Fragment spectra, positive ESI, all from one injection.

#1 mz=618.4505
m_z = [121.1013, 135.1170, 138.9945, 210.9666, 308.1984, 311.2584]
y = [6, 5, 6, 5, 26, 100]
assignment = ["C9H13+", "C10H15+", "", "", "C14H31NO4P+", "C19H35O3+"]
Interpretation: Ion formula C33H65NO7P+; adduct and structure open. Likely class: Glycerophospholipids.

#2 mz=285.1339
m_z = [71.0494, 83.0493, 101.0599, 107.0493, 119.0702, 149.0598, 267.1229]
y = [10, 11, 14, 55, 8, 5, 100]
assignment = ["C4H7O+", "C5H7O+", "C5H9O2+", "C7H7O+", "C5H11O3+", "C9H9O2+", "C14H19O5+"]
Interpretation: Ion formula C14H21O6+; adduct and structure open. Likely class: Fatty Acyls.

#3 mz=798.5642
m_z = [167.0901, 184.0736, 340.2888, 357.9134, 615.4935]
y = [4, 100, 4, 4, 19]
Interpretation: Ion formula C42H82NNaO9P+; adduct and structure open. Likely class: Glycerophospholipids. Another ion of the same compound would help confirm this.

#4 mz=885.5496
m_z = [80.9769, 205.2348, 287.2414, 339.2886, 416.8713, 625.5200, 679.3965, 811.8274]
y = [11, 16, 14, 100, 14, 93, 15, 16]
assignment = ["", "", "", "C21H39O3+", "", "", "C37H60O9P+", ""]
Interpretation: C47H82O13P+; most likely C47H81O13P as [M+H]+. No structure assigned. Likely class: Glycerophospholipids.

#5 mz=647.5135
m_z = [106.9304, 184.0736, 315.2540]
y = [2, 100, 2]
assignment = ["", "C5H15NO4P+", ""]
Interpretation: C35H72N2O6P+; most likely C35H71N2O6P as [M+H]+. No structure assigned. Likely class: Sphingolipids.

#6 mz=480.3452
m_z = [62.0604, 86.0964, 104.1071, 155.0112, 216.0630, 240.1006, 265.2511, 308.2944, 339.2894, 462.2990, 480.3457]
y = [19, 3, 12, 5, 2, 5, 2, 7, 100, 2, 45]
assignment = ["", "C5H12N+", "C5H14NO+", "", "", "C8H19NO5P+", "", "C20H38NO+", "C21H39O3+", "", "C24H51NO6P+ (precursor)"]
Interpretation: Tentative: LPC O-16:1 (C24H50NO6P, [M+H]+). Class: ether lysophosphatidylcholine. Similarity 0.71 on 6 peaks.

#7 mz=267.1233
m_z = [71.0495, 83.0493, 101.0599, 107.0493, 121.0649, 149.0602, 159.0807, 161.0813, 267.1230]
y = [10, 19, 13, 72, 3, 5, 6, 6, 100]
assignment = ["C4H7O+", "C5H7O+", "C5H9O2+", "C7H7O+", "", "C9H9O2+", "C11H11O+", "C7H13O4+", "C14H19O5+ (precursor)"]
Interpretation: Ion formula C14H19O5+; adduct and structure open.

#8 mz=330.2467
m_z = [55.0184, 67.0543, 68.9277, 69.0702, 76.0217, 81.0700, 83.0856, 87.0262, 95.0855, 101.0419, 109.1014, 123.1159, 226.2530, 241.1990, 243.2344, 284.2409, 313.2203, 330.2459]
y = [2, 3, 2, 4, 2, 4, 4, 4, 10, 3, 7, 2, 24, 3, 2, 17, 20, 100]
assignment = ["C3H3O+", "C5H7+", "", "C5H9+", "C2H6NS+", "C6H9+", "C6H11+", "C4H7S+", "C7H11+", "C5H9S+", "C8H13+", "", "C15H32N+", "C15H29S+", "", "C17H34NS+", "C18H33O2S+", "C18H36NO2S+ (precursor)"]
Interpretation: C18H36NO2S+; most likely C18H35NO2S as [M+H]+. No structure assigned. Likely class: Carboxylic acids and derivatives.
Ranked candidates for C18H35NO2S [M+H]+: CCCCCCCCCCCCCCC1NC(C(=O)O)CS1 (in silico), p=0.21 | something else, p=0.79

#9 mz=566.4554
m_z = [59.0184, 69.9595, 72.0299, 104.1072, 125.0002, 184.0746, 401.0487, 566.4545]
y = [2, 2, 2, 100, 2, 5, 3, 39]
assignment = ["", "", "", "C5H14NO+", "", "", "", "C30H65NO6P+ (precursor)"]
Interpretation: Ion formula C30H65NO6P+; adduct and structure open. Likely class: Glycerophospholipids.

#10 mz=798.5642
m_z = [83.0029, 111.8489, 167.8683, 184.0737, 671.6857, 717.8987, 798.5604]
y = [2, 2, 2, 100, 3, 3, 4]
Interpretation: Ion formula C42H82NNaO9P+; adduct and structure open. Another ion of the same compound would help confirm this.

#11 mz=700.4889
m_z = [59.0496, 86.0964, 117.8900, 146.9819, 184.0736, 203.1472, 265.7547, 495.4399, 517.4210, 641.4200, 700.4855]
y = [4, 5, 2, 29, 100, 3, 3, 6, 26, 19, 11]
assignment = ["C3H7O+", "C5H12N+", "", "C2H5NaO4P+", "", "", "", "", "", "", "C36H72NNaO8P+ (precursor)"]
Interpretation: Ion formula C36H72NNaO8P+; adduct and structure open. Likely class: Glycerophospholipids.

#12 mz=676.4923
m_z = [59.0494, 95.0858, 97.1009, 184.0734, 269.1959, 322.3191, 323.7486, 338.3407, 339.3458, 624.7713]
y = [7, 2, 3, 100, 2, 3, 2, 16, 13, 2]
assignment = ["C3H7O+", "", "", "C5H15NO4P+", "", "", "", "", "", ""]
Interpretation: Fragments are those of a phosphatidylcholine. Mass fits PC 28:1, C36H70NO8P, as [M+H]+.

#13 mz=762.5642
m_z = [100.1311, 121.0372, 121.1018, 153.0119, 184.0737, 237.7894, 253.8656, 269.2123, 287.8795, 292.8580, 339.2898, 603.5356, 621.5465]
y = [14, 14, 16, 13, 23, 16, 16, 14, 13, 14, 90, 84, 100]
assignment = ["", "", "C9H13+", "", "C5H15NO4P+", "", "", "C16H29O3+", "", "", "C21H39O3+", "C39H71O4+", "C39H73O5+"]
Interpretation: Ion formula C41H81NO9P+; adduct and structure open. Likely class: Glycerophospholipids.

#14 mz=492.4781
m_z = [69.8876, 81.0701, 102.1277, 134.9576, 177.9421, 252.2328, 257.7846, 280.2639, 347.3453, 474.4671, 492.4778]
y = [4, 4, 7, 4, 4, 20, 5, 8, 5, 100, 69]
assignment = ["", "C6H9+", "C6H16N+", "", "", "C16H30NO+", "", "C18H34NO+", "", "C32H60NO+", "C32H62NO2+ (precursor)"]
Interpretation: Best ion formula, uncertain: C32H62NO2+.

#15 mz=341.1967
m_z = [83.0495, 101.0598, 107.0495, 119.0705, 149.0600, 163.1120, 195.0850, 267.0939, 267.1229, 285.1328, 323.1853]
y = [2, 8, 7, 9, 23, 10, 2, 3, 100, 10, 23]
assignment = ["", "C5H9O2+", "C7H7O+", "C5H11O3+", "C9H9O2+", "C11H15O+", "", "", "C14H19O5+", "C14H21O6+", "C18H27O5+"]
Interpretation: Ion formula C18H29O6+; adduct and structure open. Likely class: Benzene and substituted derivatives.

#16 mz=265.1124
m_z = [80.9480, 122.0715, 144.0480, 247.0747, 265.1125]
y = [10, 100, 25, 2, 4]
assignment = ["", "C6H8N3+", "C6H10NOS+", "", "C12H17N4OS+ (precursor)"]
Interpretation: Ion formula C12H17N4OS+; adduct and structure open. Likely class: Diazines.

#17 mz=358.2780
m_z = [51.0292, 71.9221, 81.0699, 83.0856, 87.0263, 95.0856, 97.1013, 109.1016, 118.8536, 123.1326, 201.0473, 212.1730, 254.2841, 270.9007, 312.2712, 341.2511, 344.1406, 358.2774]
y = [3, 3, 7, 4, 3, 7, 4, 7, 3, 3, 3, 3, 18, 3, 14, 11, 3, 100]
assignment = ["", "", "C6H9+", "C6H11+", "C4H7S+", "C7H11+", "C7H13+", "C8H13+", "", "", "", "", "C17H36N+", "", "C19H38NS+", "C20H37O2S+", "", "C20H40NO2S+ (precursor)"]
Interpretation: C20H40NO2S+; most likely C20H39NO2S as [M+H]+. No structure assigned. Likely class: Carboxylic acids and derivatives.
Ranked candidates for C20H39NO2S [M+H]+: CCCCCCCCCCCCCCCCC1NC(C(=O)O)CS1 (in silico), p=0.14 | CCCCCCCCC=CCCCCCCCNC(CS)C(=O)O (in silico), p=0.03 | something else, p=0.83

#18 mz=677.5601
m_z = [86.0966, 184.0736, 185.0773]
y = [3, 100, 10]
assignment = ["", "C5H15NO4P+", ""]
Interpretation: C37H78N2O6P+; most likely C37H77N2O6P as [M+H]+. No structure assigned. Likely class: Sphingolipids.

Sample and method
Species: Homo sapiens
Acquired on: Thermo Q Exactive Orbitrap
Sample metadata: extract: butanol-methanol 1:1; material: prostate cancer cells; genotype: THEM6 knockout 1 (CRISPR); strain: 22Rv1; chromatography: Reversed phase; Acquity CSH C18 (100 x 2.1mm, 1.7um); condition: 22rv1_T6_KO1
Data set: THEM6-mediated lipid remodelling sustains stress resistance in cancer (Part 2)
